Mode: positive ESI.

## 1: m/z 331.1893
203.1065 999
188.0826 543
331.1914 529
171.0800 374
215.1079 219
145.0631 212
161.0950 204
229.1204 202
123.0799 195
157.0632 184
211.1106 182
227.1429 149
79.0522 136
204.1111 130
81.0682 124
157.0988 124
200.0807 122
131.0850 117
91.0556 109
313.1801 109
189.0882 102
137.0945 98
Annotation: Ion formula C20H27O4+; adduct and structure open. Retention time: 2.6 min.
Structure candidates for C20H26O4 [M+H]+, most likely first: 0.45 15-Hydroxy-7-oxodehydroabietic acid, CC(C)(O)c1ccc2c(c1)C(=O)CC1C(C)(C(=O)O)CCCC21C; 0.03 CC(C)c1cc2c(cc1O)C(=O)CC1C(C)(C(=O)O)CCCC21C; 0.52 none of these
Peak formulas, by exact mass: 79.0522: C6H7+; 81.0682: C6H9+; 123.0799: C8H11O+; 131.0850: C10H11+; 137.0945: C9H13O+; 145.0631: C10H9O+; 157.0632: C11H9O+; 157.0988: C12H13+; 161.0950: C11H13O+; 171.0800: C12H11O+; 203.1065: C13H15O2+; 211.1106: C15H15O+; 227.1429: C16H19O+; 229.1204: C15H17O2+; 313.1801: C20H25O3+ loss of H2O; 331.1914: C20H27O4+ (precursor)

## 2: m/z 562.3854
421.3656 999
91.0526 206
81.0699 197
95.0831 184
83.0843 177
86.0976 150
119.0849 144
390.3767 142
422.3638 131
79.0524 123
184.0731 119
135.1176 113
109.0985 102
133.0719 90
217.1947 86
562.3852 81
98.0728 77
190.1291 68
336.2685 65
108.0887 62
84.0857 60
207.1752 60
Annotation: Ion formula C29H57NO7P+; adduct and structure open. Retention time: 3.6 min.
Peak formulas, by exact mass: 79.0524: C6H7+; 81.0699: C6H9+; 83.0843: C6H11+; 86.0976: C5H12N+; 91.0526: C7H7+; 119.0849: C9H11+; 135.1176: C10H15+; 207.1752: C14H23O+; 217.1947: C16H25+; 421.3656: C27H49O3+; 422.3638: C26H48NO3+; 562.3852: C29H57NO7P+ (precursor)

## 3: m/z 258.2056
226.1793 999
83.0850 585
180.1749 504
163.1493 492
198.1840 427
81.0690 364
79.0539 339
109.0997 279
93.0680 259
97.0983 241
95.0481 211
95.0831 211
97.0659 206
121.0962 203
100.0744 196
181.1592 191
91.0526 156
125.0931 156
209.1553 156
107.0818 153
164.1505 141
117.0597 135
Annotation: C14H28NO3+; most likely C14H27NO3 as [M+H]+. No structure assigned. Retention time: 2.7 min.
Structure candidates for C14H27NO3 [M+H]+, most likely first: 0.09 COC(=O)CCCCCCCCCCCC(N)=O (in silico); 0.03 14-amino-14-oxotetradecanoic acid, NC(=O)CCCCCCCCCCCCC(=O)O (in silico); 0.88 none of these
Peak formulas, by exact mass: 79.0539: C6H7+; 81.0690: C6H9+; 83.0850: C6H11+; 91.0526: C7H7+; 93.0680: C7H9+; 95.0481: C6H7O+; 97.0659: C6H9O+; 100.0744: C5H10NO+; 109.0997: C8H13+; 180.1749: C12H22N+ loss of C2H6O3; 181.1592: C12H21O+ loss of C2H7NO2; 198.1840: C12H24NO+ loss of C2H4O2; 226.1793: C13H24NO2+ loss of CH4O

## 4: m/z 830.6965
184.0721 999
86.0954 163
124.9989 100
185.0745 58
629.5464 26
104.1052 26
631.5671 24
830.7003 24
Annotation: Level 3: PC O-40:1 | C48H96NO7P | [M+H]+. Retention time: 4.4 min.
Peak formulas, by exact mass: 86.0954: C5H12N+; 124.9989: C2H6O4P+; 184.0721: C5H15NO4P+; 830.7003: C48H97NO7P+ (precursor)

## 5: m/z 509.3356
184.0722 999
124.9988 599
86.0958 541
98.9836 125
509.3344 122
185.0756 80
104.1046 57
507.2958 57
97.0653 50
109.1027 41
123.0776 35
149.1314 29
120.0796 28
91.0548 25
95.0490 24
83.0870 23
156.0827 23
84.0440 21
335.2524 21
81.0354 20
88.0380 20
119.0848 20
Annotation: Ion formula C24H50N2O7P+; adduct and structure open. Retention time: 2.8 min.
Structure candidates for C24H49N2O7P [M+H]+, most likely first: 0.14 CCCCCCCCCCCCCCCC(=O)NC(COP(=O)([O-])OCC[N+](C)(C)C)C(=O)O; 0.86 none of these
Peak formulas, by exact mass: 86.0958: C5H12N+; 97.0653: C6H9O+; 98.9836: H4O4P+; 184.0722: C5H15NO4P+; 509.3344: C24H50N2O7P+ (precursor)

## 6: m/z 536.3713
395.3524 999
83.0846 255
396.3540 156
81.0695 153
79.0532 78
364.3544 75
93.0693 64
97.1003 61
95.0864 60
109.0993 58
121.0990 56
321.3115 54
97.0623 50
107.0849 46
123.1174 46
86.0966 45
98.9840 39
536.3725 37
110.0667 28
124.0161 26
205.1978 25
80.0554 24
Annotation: [M+H]+ of LPE 22:1, C27H54NO7P (rule-based lipid annotation). Retention time: 3.5 min.
Peak formulas, by exact mass: 79.0532: C6H7+; 81.0695: C6H9+; 83.0846: C6H11+; 93.0693: C7H9+; 95.0864: C7H11+; 97.1003: C7H13+; 107.0849: C8H11+; 109.0993: C8H13+; 121.0990: C9H13+; 123.1174: C9H15+; 321.3115: C22H41O+; 364.3544: C24H46NO+; 395.3524: C25H47O3+; 536.3725: C27H55NO7P+ (precursor)

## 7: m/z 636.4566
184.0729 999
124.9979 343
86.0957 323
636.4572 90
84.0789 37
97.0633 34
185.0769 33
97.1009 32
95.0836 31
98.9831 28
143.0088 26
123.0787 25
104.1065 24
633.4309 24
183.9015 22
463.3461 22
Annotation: PC 25:0, C33H66NO8P, [M+H]+; phosphatidylcholine by its class-specific fragments. Retention time: 3.6 min.
Peak formulas, by exact mass: 86.0957: C5H12N+; 124.9979: C2H6O4P+; 636.4572: C33H67NO8P+ (precursor)

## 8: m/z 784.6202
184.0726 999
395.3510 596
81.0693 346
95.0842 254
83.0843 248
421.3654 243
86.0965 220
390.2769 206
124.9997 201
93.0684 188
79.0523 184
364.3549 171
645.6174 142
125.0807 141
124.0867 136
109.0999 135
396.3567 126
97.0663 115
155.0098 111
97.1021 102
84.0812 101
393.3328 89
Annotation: Best ion formula, uncertain: C45H87NO7P+. Class: Glycerophospholipids. Retention time: 7.4 min.
Peak formulas, by exact mass: 79.0523: C6H7+; 81.0693: C6H9+; 83.0843: C6H11+; 84.0812: C5H10N+; 86.0965: C5H12N+; 93.0684: C7H9+; 95.0842: C7H11+; 97.1021: C7H13+; 109.0999: C8H13+; 124.9997: C2H6O4P+; 155.0098: C3H8O5P+; 184.0726: C5H15NO4P+; 364.3549: C24H46NO+; 393.3328: C25H45O3+; 395.3510: C25H47O3+; 421.3654: C27H49O3+; 645.6174: C43H81O3+

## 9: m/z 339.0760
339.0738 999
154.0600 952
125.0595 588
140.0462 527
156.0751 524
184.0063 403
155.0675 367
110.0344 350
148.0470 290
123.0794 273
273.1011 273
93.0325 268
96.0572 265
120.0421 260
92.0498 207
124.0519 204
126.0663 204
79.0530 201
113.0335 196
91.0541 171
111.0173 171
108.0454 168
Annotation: C13H15N4O5S+; most likely C13H14N4O5S as [M+H]+. No structure assigned. Retention time: 2.4 min.
Structure candidates for C13H14N4O5S [M+H]+, most likely first: 0.25 COc1cc(NS(=O)(=O)c2ccc(NC=O)cc2)nc(OC)n1; 0.11 COc1cc(OC)nc(NS(=O)(=O)c2ccc(NC=O)cc2)n1 (in silico); 0.03 COc1ncnc(NS(=O)(=O)c2ccc(NC=O)cc2)c1OC (in silico); 0.61 none of these
Peak formulas, by exact mass: 79.0530: C6H7+; 91.0541: C7H7+; 92.0498: C6H6N+; 93.0325: C6H5O+; 110.0344: C4H4N3O+; 111.0173: C4H3N2O2+; 113.0335: C4H5N2O2+; 123.0794: C8H11O+; 125.0595: C7H9O2+; 126.0663: C5H8N3O+; 154.0600: C6H8N3O2+; 156.0751: C6H10N3O2+; 184.0063: C7H6NO3S+; 339.0738: C13H15N4O5S+ (precursor)

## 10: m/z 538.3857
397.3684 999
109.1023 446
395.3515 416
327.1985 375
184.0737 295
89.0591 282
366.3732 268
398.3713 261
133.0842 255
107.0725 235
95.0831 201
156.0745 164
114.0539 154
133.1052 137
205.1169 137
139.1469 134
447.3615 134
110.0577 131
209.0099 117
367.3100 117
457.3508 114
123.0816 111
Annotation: Best ion formula, uncertain: C27H57NO7P+. Retention time: 3.8 min.
Peak formulas, by exact mass: 114.0539: C5H8NO2+; 139.1469: C10H19+; 366.3732: C24H48NO+; 395.3515: C25H47O3+; 397.3684: C25H49O3+

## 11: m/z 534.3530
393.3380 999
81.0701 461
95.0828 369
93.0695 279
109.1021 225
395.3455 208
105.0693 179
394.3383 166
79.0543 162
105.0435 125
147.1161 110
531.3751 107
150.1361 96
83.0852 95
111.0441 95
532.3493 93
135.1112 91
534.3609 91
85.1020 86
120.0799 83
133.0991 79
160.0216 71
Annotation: Level 3: LPE 22:2 | C27H52NO7P | [M+H]+. Retention time: 3.3 min.
Peak formulas, by exact mass: 79.0543: C6H7+; 81.0701: C6H9+; 83.0852: C6H11+; 85.1020: C6H13+; 93.0695: C7H9+; 105.0693: C8H9+; 109.1021: C8H13+; 111.0441: C6H7O2+; 120.0799: C8H10N+; 133.0991: C10H13+; 147.1161: C11H15+; 393.3380: C25H45O3+

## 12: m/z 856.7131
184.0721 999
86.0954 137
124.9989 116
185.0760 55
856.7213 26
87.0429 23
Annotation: [M+H]+ of PC O-42:2, C50H98NO7P (rule-based lipid annotation). Only the total of carbons and double bonds is known. Retention time: 5.6 min.
Peak formulas, by exact mass: 86.0954: C5H12N+; 124.9989: C2H6O4P+; 184.0721: C5H15NO4P+; 856.7213: C50H99NO7P+ (precursor)

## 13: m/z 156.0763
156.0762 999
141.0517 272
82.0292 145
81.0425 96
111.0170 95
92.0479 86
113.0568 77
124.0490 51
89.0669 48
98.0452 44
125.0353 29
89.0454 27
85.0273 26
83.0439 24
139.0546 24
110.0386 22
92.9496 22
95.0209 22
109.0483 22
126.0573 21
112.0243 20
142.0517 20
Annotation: C6H10N3O2+; most likely C6H9N3O2 as [M+H]+. No structure assigned. Retention time: 2.4 min.
Structure candidates for C6H9N3O2 [M+H]+, most likely first: 0.21 4-Amino-2,6-dimethoxypyrimidine, COc1cc(N)nc(OC)n1; 0.79 none of these
Peak formulas, by exact mass: 82.0292: C4H4NO+ loss of C2H6N2O; 85.0273: C4H5O2+ loss of C2H5N3; 111.0170: C4H3N2O2+ loss of C2H7N; 124.0490: C5H6N3O+ loss of CH4O; 125.0353: C5H5N2O2+ loss of CH5N; 156.0762: C6H10N3O2+ (precursor)

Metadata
Source: Mus musculus
Mass spectrometer: maXis
Data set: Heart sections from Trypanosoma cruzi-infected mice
